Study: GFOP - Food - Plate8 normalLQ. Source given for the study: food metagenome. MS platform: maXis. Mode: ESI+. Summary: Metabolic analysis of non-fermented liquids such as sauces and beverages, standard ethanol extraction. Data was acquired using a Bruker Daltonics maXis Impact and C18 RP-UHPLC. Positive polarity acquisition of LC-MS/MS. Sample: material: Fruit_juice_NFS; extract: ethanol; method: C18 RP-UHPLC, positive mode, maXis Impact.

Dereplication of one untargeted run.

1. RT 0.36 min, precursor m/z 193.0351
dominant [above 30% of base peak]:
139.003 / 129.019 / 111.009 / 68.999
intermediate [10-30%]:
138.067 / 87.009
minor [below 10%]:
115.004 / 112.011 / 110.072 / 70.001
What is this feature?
Citric acid, C6H8O7, [M+H]+, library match (level 2). SMILES O=C(O)C(O)(CC(=O)O)CC(=O)O.
Peaks: 129.019 = C5H5O4+ (loss of CH2O2 + H2O) | 115.004 = C4H3O4+ (loss of C2H6O3) | 111.009 = C5H3O3+ (loss of CH6O4) | 87.009 = C3H3O3+ (loss of C3H6O4)

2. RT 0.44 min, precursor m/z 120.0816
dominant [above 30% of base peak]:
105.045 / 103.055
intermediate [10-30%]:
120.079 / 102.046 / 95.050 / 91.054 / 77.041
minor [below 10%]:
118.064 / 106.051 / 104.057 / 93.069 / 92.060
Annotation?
The ion is C8H10N+. May be an in-source fragment. Confidence 0.94.
Peaks: 103.055 = C8H7+ (loss of NH3) | 102.046 = C8H6+• | 91.054 = C7H7+ (loss of CH3N)

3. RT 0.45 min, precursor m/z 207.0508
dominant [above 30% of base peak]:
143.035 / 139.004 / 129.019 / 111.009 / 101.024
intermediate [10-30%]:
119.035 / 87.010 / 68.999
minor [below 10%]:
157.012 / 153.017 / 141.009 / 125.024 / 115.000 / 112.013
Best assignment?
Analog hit: Citric acid | O=C(O)CC(O)(CC(=O)O)C(=O)O | [M+H]+ | delta +14.0157 | +CH2. Formula C7H10O7, [M+H]+. Treat the relationship as a lead only.
Peaks: 143.035 = C6H7O4+ (loss of CH2O2 + H2O) | 129.019 = C5H5O4+ (loss of C2H6O3) | 125.024 = C6H5O3+ (loss of CH6O4) | 111.009 = C5H3O3+ (loss of C2H8O4) | 101.024 = C4H5O3+ (loss of C3H6O4)

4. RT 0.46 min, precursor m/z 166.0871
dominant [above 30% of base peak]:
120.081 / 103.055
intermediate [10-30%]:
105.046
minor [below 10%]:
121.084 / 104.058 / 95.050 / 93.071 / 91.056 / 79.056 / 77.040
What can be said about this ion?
[M+H]+, C9H11NO2, NC(Cc1ccccc1)C(=O)O, Phenylalanine [level 2]. Compound class: Organic acids and derivatives > Carboxylic acids and derivatives.
Peaks: 120.081 = C8H10N+ phenylalanine immonium | 103.055 = C8H7+ (loss of CH5NO2) | 95.050 = C6H7O+ (loss of C3H5NO) | 93.071 = C7H9+ (piece *Cc1ccccc1)

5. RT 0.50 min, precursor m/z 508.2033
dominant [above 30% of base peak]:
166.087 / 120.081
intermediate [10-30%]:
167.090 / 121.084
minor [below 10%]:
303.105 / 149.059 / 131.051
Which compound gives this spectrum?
Unknown.

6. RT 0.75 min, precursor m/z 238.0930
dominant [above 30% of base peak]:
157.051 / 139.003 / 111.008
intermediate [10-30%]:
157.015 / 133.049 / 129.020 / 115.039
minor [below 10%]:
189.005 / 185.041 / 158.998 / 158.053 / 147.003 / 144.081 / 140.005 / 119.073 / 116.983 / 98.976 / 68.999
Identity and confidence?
C8H16NO7+; most likely C8H12O7 as [M+NH4]+. No structure assigned. Confidence 0.98.
Structure candidates for C8H12O7 [M+NH4]+, most likely first: 2-(2-ethoxy-2-oxoethyl)-2-hydroxybutanedioic acid, CCOC(=O)CC(O)(CC(=O)O)C(=O)O (24%) | 3-ethoxycarbonyl-3-hydroxypentanedioic acid, CCOC(=O)C(O)(CC(=O)O)CC(=O)O (6%) | not listed (70%)
Peaks: 157.051 = C7H9O4+ (loss of CH7NO3) | 133.049 = C5H9O4+ (loss of C3H7NO3) | 129.020 = C5H5O4+ (loss of C3H11NO3) | 115.039 = C5H7O3+ (loss of C3H9NO4) | 111.008 = C5H3O3+ (loss of C3H13NO4)

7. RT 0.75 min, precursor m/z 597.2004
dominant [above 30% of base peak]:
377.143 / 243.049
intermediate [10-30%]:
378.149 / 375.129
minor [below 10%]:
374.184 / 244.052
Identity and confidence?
C22H38NaO17+; most likely C22H38O17 as [M+Na]+. No structure assigned. Likely class: Organooxygen compounds. Confidence 0.94.
Peaks: 377.143 = C14H26NaO10+ | 243.049 = C8H12NaO7+

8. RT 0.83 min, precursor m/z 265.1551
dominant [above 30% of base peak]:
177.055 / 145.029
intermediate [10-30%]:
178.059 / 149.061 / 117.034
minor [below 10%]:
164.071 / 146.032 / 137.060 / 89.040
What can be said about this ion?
Neutral formula C14H20N2O3 ([M+H]+); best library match Feruloylputrescine, SMILES COc1cc(C=CC(=O)NCCCCN)ccc1O.
Peaks: 177.055 = C10H9O3+ feruloyl acylium | 149.061 = C9H9O2+ (piece *C=Cc1ccc(O)c(OC)c1) | 145.029 = C9H5O2+ (loss of C5H16N2O) | 117.034 = C8H5O+ (loss of C6H16N2O2) | 89.040 = C7H5+ (loss of C7H16N2O3)
